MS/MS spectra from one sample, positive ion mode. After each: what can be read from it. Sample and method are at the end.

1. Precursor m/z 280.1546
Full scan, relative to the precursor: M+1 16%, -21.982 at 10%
mz 85.0285 abund 999 (C4H5O2+ acylcarnitine marker) | mz 280.1544 abund 195 (C15H22NO4+ (precursor)) | mz 91.0543 abund 99 (C7H7+ benzyl/tropylium) | mz 60.0809 abund 77 (C3H10N+ protonated trimethylamine) | mz 221.0808 abund 51 (C12H13O4+ (loss of C3H9N)) |
mz 144.1018 abund 31 (C7H14NO2+) | mz 150.0265 abund 25 | mz 149.0232 abund 25 | mz 57.0336 abund 11
ID: [M]+ of Phenylacetyl-carnitine (C15H22NO4); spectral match. C[N+](C)(C)CC(CC(=O)O)OC(=O)Cc1ccccc1. Observed at 5.1 min. Collision energy 35.

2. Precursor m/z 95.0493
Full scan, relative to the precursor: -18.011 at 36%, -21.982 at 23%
mz 95.0492 abund 999 (C6H7O+ (precursor)) | mz 77.0387 abund 233 (C6H5+ (loss of H2O)) | mz 67.0543 abund 149 (C5H7+ (loss of CO)) | mz 51.0231 abund 82 (C4H3+ (loss of C2H4O))
ID: Ion formula C6H7O+; adduct and structure open. May be an in-source fragment. Observed at 5.3 min. Collision energy 35.

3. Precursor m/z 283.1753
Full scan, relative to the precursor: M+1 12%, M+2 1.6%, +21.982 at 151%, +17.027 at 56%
mz 89.0598 abund 999 (C4H9O2+) | mz 133.0859 abund 404 (C6H13O3+) | mz 177.1120 abund 55 (C8H17O4+) | mz 87.0441 abund 31 (C4H7O2+) | mz 283.1753 abund 26 (C12H27O7+ (precursor)) |
mz 107.0703 abund 17 | mz 195.1227 abund 15 (C8H19O5+ (loss of C4H8O2)) | mz 239.1490 abund 11 (C10H23O6+ (loss of C2H4O))
ID: [M+H]+ of Hexaethylene glycol (C12H26O7); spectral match. OCCOCCOCCOCCOCCOCCO. Observed at 5.4 min. Collision energy 35.

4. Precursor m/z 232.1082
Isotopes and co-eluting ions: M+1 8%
mz 83.0604 abund 999 (C4H7N2+) | mz 56.0495 abund 958 (C3H6N+) | mz 104.0494 abund 822 (C7H6N+) | mz 214.0976 abund 421 (C12H12N3O+ (loss of H2O)) | mz 232.1081 abund 341 (C12H14N3O2+ (precursor)) |
mz 204.1131 abund 308 (C11H14N3O+ (loss of CO)) | mz 95.0491 abund 300 (C6H7O+) | mz 94.0651 abund 176 (C6H8N+) | mz 159.0915 abund 128 (C10H11N2+ (loss of C2H3NO2)) | mz 152.0704 abund 118 |
mz 110.0600 abund 106 | mz 187.0865 abund 83 (C11H11N2O+ (loss of CH3NO)) | mz 85.0760 abund 77 (C4H9N2+) | mz 105.0447 abund 64 | mz 146.0600 abund 60 (C9H8NO+ (loss of C3H6N2O)) |
mz 173.0709 abund 35 (C10H9N2O+ (loss of C2H5NO)) | mz 145.0759 abund 30 (C9H9N2+ (loss of C3H5NO2)) | mz 111.0552 abund 29 (C5H7N2O+) | mz 58.0651 abund 24 (C3H8N+) | mz 189.0897 abund 21 |
mz 77.0386 abund 16 (C6H5+ phenyl) | mz 174.1278 abund 13
ID: [M+H]+, C12H13N3O2, Cc1c(NC=O)c(=O)n(-c2ccccc2)n1C, 4-Formylaminoantipyrine [level 2]. Observed at 5.4 min. Collision energy 35.

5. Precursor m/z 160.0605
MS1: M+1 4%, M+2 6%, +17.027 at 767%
mz 86.0601 abund 999 (C4H8NO+ (loss of C2H2O3)) | mz 132.0655 abund 977 (C5H10NO3+ (loss of CO)) | mz 56.0496 abund 799 (C3H6N+) | mz 74.0601 abund 509 (C3H8NO+ (loss of C3H2O3)) | mz 114.0549 abund 413 (C5H8NO2+ (loss of CH2O2)) |
mz 88.0393 abund 287 (C3H6NO2+ (loss of C3H4O2)) | mz 60.0445 abund 280 (C2H6NO+) | mz 102.0549 abund 179 (C4H8NO2+ (loss of C2H2O2)) | mz 160.0603 abund 164 (C6H10NO4+ (precursor)) | mz 118.0651 abund 84 |
mz 101.0471 abund 56 | mz 51.9400 abund 55 | mz 58.0288 abund 46 (C2H4NO+) | mz 130.0693 abund 43 | mz 70.0652 abund 29 |
mz 117.0574 abund 25 | mz 100.0758 abund 25 | mz 114.9482 abund 22 | mz 55.0418 abund 22 | mz 130.0646 abund 20 |
mz 68.0497 abund 18 | mz 129.0660 abund 18
ID: Ion formula C6H10NO4+; adduct and structure open. May be an in-source fragment. Observed at 5.3 min. Collision energy 35.

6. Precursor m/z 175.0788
mz 69.0700 abund 999 (C5H9+) | mz 56.9649 abund 289 | mz 61.0108 abund 262 (C2H5S+) | mz 73.0649 abund 215 (C4H9O+) | mz 130.0337 abund 94 |
mz 166.0261 abund 88 | mz 55.0544 abund 75 (C4H7+) | mz 115.0755 abund 73 (C6H11O2+ (loss of C2H4S)) | mz 84.9598 abund 56 | mz 139.0391 abund 55 |
mz 97.0649 abund 51 (C6H9O+ (loss of C2H6OS)) | mz 121.0284 abund 45 | mz 70.0653 abund 41 | mz 87.0264 abund 35 | mz 98.0602 abund 34 |
mz 152.0286 abund 31 | mz 73.0286 abund 25 | mz 56.0496 abund 24 | mz 67.0544 abund 22 | mz 139.0867 abund 21 |
mz 88.0216 abund 20 | mz 111.0919 abund 17
ID: Ion formula C8H15O2S+; adduct and structure open. This ion alone may not settle the call. Observed at 5.1 min. Collision energy 35.

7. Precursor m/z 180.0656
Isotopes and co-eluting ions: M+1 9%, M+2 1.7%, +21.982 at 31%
mz 105.0336 abund 999 (C7H5O+ (loss of C2H5NO2)) | mz 95.0492 abund 324 (C6H7O+ (loss of C3H3NO2)) | mz 77.0387 abund 24
ID: Ion formula C9H10NO3+; adduct and structure open. Observed at 5.3 min. Collision energy 35.

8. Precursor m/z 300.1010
mz 198.0219 abund 999 (C8H8NO3S+) | mz 134.0600 abund 891 (C8H8NO+) | mz 108.0444 abund 452 (C6H6NO+) | mz 65.0386 abund 220 (C5H5+) | mz 300.1016 abund 197 (C12H18N3O4S+ (precursor)) |
mz 93.0335 abund 128 (C6H5O+) | mz 256.0750 abund 126 (C10H14N3O3S+ (loss of C2H4O)) | mz 162.0662 abund 98 (C8H8N3O+) | mz 59.0604 abund 71 (C2H7N2+) | mz 156.0112 abund 60 (C6H6NO2S+) |
mz 85.0760 abund 58 (C4H9N2+) | mz 150.0549 abund 57 (C8H8NO2+) | mz 103.0865 abund 53 (C4H11N2O+) | mz 85.0284 abund 53 (C4H5O2+) | mz 92.0496 abund 44 (C6H6N+) |
mz 258.0288 abund 42 | mz 69.0699 abund 42 (C5H9+) | mz 215.0494 abund 29 | mz 110.0601 abund 18 | mz 192.8200 abund 16 |
mz 60.0742 abund 16 | mz 63.9714 abund 15
ID: C12H18N3O4S+; most likely C12H17N3O4S as [M+H]+. No structure assigned. Observed at 5.2 min. Collision energy 35.

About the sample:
Acquired on: Thermo Orbitrap ID-X tribrid
This injection: run type: pooled QC; material: Blood (plasma); chromatography: Reversed phase; Thermo Accucore C18 (100 2.1mm, 2.6um)
Project: Metabolomics of COVID patients
Repository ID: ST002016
